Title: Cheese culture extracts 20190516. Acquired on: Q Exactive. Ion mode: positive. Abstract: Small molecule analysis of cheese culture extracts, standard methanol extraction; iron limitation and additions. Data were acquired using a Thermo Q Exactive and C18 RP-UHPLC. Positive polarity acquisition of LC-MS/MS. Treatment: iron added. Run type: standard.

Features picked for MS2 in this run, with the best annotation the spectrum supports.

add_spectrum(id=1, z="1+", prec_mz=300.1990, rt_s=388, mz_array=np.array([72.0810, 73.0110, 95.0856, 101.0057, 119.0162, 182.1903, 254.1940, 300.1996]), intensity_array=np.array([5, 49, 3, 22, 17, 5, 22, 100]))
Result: Likely formula C16H29NO2S ([M+H]+, ion C16H30NO2S+). Class: Carboxylic acids and derivatives. Confidence 0.91.
Assigned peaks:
- 72.0810 C4H10N+
- 73.0110 C3H5S+
- 95.0856 C7H11+
- 101.0057 C4H5OS+
- 119.0162 C4H7O2S+
- 182.1903 C12H24N+
- 254.1940 C15H28NS+ loss of CH2O2
- 300.1996 precursor
Possible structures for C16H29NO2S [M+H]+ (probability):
- CCCCCCCCCCCC1=NC(C)(C(=O)O)CS1 (in silico) (0.17)
- none of these (0.83)

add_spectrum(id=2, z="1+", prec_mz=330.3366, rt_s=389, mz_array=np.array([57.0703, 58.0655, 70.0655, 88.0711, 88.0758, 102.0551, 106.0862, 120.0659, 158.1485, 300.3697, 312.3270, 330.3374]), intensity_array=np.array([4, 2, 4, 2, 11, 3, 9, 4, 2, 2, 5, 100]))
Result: Composition C20H44NO2+; not identified further. Class: Fatty Acyls. Confidence 1.00.
Assigned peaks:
- 57.0703 C4H9+
- 312.3270 C20H42NO+ loss of H2O
- 330.3374 precursor

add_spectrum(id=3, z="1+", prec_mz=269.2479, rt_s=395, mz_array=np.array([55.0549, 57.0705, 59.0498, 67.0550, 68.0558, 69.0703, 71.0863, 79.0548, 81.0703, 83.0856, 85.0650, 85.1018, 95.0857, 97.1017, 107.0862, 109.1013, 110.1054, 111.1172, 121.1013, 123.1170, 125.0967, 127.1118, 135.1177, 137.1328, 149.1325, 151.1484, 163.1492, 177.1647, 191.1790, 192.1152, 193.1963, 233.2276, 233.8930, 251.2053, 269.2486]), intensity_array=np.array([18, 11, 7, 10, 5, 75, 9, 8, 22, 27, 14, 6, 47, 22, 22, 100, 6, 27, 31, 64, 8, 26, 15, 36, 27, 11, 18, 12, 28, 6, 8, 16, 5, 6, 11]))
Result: Likely formula C17H32O2 ([M+H]+, ion C17H33O2+). Confidence 0.86.
Assigned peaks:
- 55.0549 C4H7+
- 57.0705 C4H9+
- 59.0498 C3H7O+
- 67.0550 C5H7+
- 69.0703 C5H9+
- 71.0863 C5H11+
- 79.0548 C6H7+
- 81.0703 C6H9+
- 83.0856 C6H11+
- 85.0650 C5H9O+
- 85.1018 C6H13+
- 95.0857 C7H11+
- 97.1017 C7H13+
- 107.0862 C8H11+
- 109.1013 C8H13+
- 111.1172 C8H15+
- 121.1013 C9H13+
- 123.1170 C9H15+
- 125.0967 C8H13O+
- 127.1118 C8H15O+
- 135.1177 C10H15+
- 137.1328 C10H17+
- 151.1484 C11H19+
- 191.1790 C14H23+ loss of C3H10O2
- 193.1963 C14H25+ loss of C3H8O2
- 233.2276 C17H29+ loss of 2 H2O
- 269.2486 precursor
Possible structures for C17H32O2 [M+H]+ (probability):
- CC(O)CC1C(C)(O)CCC2C(C)(C)CCCC21C (0.16)
- none of these (0.84)

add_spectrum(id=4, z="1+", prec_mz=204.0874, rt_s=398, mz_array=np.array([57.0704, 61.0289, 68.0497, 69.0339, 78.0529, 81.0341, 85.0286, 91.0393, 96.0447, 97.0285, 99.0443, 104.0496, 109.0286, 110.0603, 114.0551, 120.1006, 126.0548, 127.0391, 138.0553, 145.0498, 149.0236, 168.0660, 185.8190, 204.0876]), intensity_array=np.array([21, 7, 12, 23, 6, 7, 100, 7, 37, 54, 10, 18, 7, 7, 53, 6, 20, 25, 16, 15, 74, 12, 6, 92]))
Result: Composition C8H14NO5+; not identified further. Confidence 1.00.
Assigned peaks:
- 57.0704 C4H9+
- 61.0289 C2H5O2+
- 68.0497 C4H6N+
- 69.0339 C4H5O+
- 81.0341 C5H5O+
- 85.0286 C4H5O2+
- 91.0393 C3H7O3+
- 96.0447 C5H6NO+
- 97.0285 C5H5O2+
- 99.0443 C5H7O2+
- 104.0496 C7H6N+
- 109.0286 C6H5O2+ loss of C2H9NO3
- 110.0603 C6H8NO+ loss of C2H6O4
- 114.0551 C5H8NO2+ loss of C3H6O3
- 126.0548 C6H8NO2+ loss of C2H6O3
- 127.0391 C6H7O3+ loss of C2H7NO2
- 138.0553 C7H8NO2+ loss of CH6O3
- 145.0498 C6H9O4+ loss of C2H5NO
- 168.0660 C8H10NO3+ loss of 2 H2O
- 204.0876 precursor
Possible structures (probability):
- N-Acetyl-glucopyranosylamine, CC(=O)NC1OC(CO)C(O)C(O)C1O as [M+H-H2O]+ (0.05)
- CC1=NC2C(O1)OC(CO)C(O)C2O as [M+H]+ (0.05)
- CC(=O)NC1C(O)C(O)OC(CO)C1O as [M+H-H2O]+ (0.04)
- CC1=NC2OC(CO)C(O)C(O)C2O1 as [M+H]+ (0.03)
- none of these (0.83)

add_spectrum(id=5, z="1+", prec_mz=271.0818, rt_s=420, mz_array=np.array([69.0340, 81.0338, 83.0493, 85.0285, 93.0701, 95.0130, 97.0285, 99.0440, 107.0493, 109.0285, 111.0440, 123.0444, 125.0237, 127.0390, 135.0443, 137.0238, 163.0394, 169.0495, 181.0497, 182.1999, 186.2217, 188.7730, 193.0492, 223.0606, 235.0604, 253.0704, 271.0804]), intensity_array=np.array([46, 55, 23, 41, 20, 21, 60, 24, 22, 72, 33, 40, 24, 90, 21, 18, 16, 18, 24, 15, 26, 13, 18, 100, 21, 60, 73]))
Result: Tentative composition C12H15O7+. Confidence 0.80.
Assigned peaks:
- 69.0340 C4H5O+
- 81.0338 C5H5O+
- 83.0493 C5H7O+
- 85.0285 C4H5O2+
- 93.0701 C7H9+
- 95.0130 C5H3O2+
- 97.0285 C5H5O2+
- 99.0440 C5H7O2+
- 107.0493 C7H7O+
- 109.0285 C6H5O2+
- 111.0440 C6H7O2+
- 123.0444 C7H7O2+
- 125.0237 C6H5O3+
- 127.0390 C6H7O3+
- 135.0443 C8H7O2+
- 137.0238 C7H5O3+
- 163.0394 C9H7O3+
- 169.0495 C8H9O4+
- 181.0497 C9H9O4+ loss of C3H6O3
- 193.0492 C10H9O4+ loss of C2H6O3
- 223.0606 C11H11O5+ loss of CH4O2
- 235.0604 C12H11O5+ loss of 2 H2O
- 253.0704 C12H13O6+ loss of H2O
- 271.0804 precursor

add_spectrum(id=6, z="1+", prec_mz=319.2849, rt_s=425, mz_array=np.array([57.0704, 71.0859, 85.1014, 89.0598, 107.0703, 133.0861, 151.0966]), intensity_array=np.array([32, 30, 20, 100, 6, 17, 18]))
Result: Composition C18H39O4+; not identified further. Class: Organooxygen compounds. Confidence 1.00.
Assigned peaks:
- 57.0704 C4H9+
- 71.0859 C5H11+
- 85.1014 C6H13+
- 107.0703 C4H11O3+
- 151.0966 C6H15O4+

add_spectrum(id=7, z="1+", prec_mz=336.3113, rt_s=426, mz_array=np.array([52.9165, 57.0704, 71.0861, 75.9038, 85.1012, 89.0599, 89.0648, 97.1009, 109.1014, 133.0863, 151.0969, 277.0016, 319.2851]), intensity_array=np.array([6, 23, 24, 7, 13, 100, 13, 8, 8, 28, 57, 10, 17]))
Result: [M+NH4]+ of C18H38O4: Triethylene Glycol Monododecyl Ether, CCCCCCCCCCCCOCCOCCOCCO, or an isomer much like it. Class: Organooxygen compounds. Confidence 0.96.
Assigned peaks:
- 57.0704 C4H9+
- 71.0861 C5H11+
- 85.1012 C6H13+
- 97.1009 C7H13+
- 109.1014 C8H13+
- 151.0969 C6H15O4+
- 319.2851 C18H39O4+ loss of NH3
Possible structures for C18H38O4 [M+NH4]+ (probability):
- Triethylene Glycol Monododecyl Ether, CCCCCCCCCCCCOCCOCCOCCO (0.39)
- 2-[2-[2-(10-methylundecoxy)ethoxy]ethoxy]ethanol, CC(C)CCCCCCCCCOCCOCCOCCO (0.03)
- none of these (0.58)

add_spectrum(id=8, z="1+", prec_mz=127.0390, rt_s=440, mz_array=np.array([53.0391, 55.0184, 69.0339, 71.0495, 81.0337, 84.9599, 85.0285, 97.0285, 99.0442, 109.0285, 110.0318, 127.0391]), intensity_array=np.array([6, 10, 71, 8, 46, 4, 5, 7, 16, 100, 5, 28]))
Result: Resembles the [M+H-H2O]+ spectrum of Monomethyl glutaric acid (COC(=O)CCCC(=O)O, m/z 129.0546); the precursor differs by -H2. Ion formula C6H7O3+. Treat the relationship as a lead only.
Assigned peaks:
- 53.0391 C4H5+ loss of C2H2O3
- 55.0184 C3H3O+ loss of C3H4O2
- 69.0339 C4H5O+ loss of C2H2O2
- 71.0495 C4H7O+ loss of C2O2
- 81.0337 C5H5O+ loss of CH2O2
- 85.0285 C4H5O2+ loss of C2H2O
- 97.0285 C5H5O2+ loss of CH2O
- 99.0442 C5H7O2+ loss of CO
- 109.0285 C6H5O2+ loss of H2O
- 127.0391 precursor

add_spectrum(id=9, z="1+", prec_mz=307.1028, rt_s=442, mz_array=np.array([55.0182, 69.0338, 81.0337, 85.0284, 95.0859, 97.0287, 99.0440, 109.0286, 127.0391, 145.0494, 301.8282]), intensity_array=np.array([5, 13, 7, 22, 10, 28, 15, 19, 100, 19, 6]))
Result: Composition C12H19O9+; not identified further. Confidence 1.00.
Assigned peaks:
- 55.0182 C3H3O+
- 69.0338 C4H5O+
- 81.0337 C5H5O+
- 85.0284 C4H5O2+
- 95.0859 C7H11+
- 97.0287 C5H5O2+
- 99.0440 C5H7O2+
- 109.0286 C6H5O2+
- 127.0391 C6H7O3+
- 145.0494 C6H9O4+

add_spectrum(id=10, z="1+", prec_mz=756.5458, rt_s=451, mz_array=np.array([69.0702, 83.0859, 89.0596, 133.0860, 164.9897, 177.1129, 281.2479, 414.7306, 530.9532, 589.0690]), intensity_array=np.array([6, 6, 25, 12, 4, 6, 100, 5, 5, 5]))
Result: Likely formula C38H74O13 ([M+NH4]+, ion C38H78NO13+). Confidence 0.93.
Assigned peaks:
- 69.0702 C5H9+
- 83.0859 C6H11+
- 89.0596 C4H9O2+
- 133.0860 C6H13O3+
- 177.1129 C8H17O4+
- 281.2479 C18H33O2+
Possible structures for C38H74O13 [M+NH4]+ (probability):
- CCCCCCC=CCCCCCCCC(=O)OCCOCCOCCOCCOCCOCCOCCOCCOCCOCCOCCO (in silico) (0.10)
- CCCCCCC(O)CC=CCCCCCCCC(=O)OCCOCCOCCOCCOCCOCCOCCOCCOCCOCCO (in silico) (0.03)
- none of these (0.87)

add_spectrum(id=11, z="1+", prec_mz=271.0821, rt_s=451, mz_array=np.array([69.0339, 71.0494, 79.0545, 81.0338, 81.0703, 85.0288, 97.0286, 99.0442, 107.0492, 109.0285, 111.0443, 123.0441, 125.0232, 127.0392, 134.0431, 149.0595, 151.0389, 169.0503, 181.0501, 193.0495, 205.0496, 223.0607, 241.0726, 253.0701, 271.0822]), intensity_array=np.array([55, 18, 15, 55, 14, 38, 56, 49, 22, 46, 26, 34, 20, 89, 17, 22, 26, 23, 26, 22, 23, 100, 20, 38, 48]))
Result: Composition C12H15O7+; not identified further. Confidence 0.99.
Assigned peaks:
- 69.0339 C4H5O+
- 71.0494 C4H7O+
- 79.0545 C6H7+
- 81.0338 C5H5O+
- 81.0703 C6H9+
- 85.0288 C4H5O2+
- 97.0286 C5H5O2+
- 99.0442 C5H7O2+
- 107.0492 C7H7O+
- 109.0285 C6H5O2+
- 111.0443 C6H7O2+
- 123.0441 C7H7O2+
- 125.0232 C6H5O3+
- 127.0392 C6H7O3+
- 149.0595 C9H9O2+
- 151.0389 C8H7O3+
- 169.0503 C8H9O4+
- 181.0501 C9H9O4+ loss of C3H6O3
- 193.0495 C10H9O4+ loss of C2H6O3
- 205.0496 C11H9O4+ loss of CH6O3
- 223.0607 C11H11O5+ loss of CH4O2
- 253.0701 C12H13O6+ loss of H2O
- 271.0822 precursor

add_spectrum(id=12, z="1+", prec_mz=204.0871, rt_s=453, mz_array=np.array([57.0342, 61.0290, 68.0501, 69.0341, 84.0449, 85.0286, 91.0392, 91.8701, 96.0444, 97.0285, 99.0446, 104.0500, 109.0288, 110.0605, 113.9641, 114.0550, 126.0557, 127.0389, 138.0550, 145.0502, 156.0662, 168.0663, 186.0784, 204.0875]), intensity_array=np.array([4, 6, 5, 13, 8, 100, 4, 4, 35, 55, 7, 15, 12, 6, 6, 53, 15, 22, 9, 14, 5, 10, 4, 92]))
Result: Composition C8H14NO5+; not identified further. Confidence 1.00.
Assigned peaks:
- 57.0342 C3H5O+
- 61.0290 C2H5O2+
- 68.0501 C4H6N+
- 69.0341 C4H5O+
- 84.0449 C4H6NO+
- 85.0286 C4H5O2+
- 91.0392 C3H7O3+
- 96.0444 C5H6NO+
- 97.0285 C5H5O2+
- 99.0446 C5H7O2+
- 104.0500 C7H6N+
- 109.0288 C6H5O2+ loss of C2H9NO3
- 110.0605 C6H8NO+ loss of C2H6O4
- 114.0550 C5H8NO2+ loss of C3H6O3
- 126.0557 C6H8NO2+ loss of C2H6O3
- 127.0389 C6H7O3+ loss of C2H7NO2
- 138.0550 C7H8NO2+ loss of CH6O3
- 145.0502 C6H9O4+ loss of C2H5NO
- 156.0662 C7H10NO3+ loss of CH4O2
- 168.0663 C8H10NO3+ loss of 2 H2O
- 204.0875 precursor
